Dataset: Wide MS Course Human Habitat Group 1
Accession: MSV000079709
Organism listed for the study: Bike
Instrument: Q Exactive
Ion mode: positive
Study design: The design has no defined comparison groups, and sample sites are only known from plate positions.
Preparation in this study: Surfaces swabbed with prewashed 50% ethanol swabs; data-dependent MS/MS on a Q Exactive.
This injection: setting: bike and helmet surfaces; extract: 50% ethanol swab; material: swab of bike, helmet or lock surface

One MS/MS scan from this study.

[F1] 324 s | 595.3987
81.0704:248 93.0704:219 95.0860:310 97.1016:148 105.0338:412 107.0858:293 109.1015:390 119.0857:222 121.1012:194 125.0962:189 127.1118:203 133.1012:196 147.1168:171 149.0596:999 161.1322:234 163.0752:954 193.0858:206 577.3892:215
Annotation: The ion is best explained as C37H55O6+.
Peak assignments: m/z 577.3892 C37H53O5+ loss of H2O; m/z 193.0858 C11H13O3+; m/z 163.0752 C10H11O2+; m/z 161.1322 C12H17+; m/z 149.0596 C9H9O2+; m/z 147.1168 C11H15+; m/z 127.1118 C8H15O+; m/z 119.0857 C9H11+; m/z 109.1015 C8H13+; m/z 107.0858 C8H11+; m/z 105.0338 C7H5O+; m/z 97.1016 C7H13+; m/z 95.0860 C7H11+; m/z 93.0704 C7H9+; m/z 81.0704 C6H9+
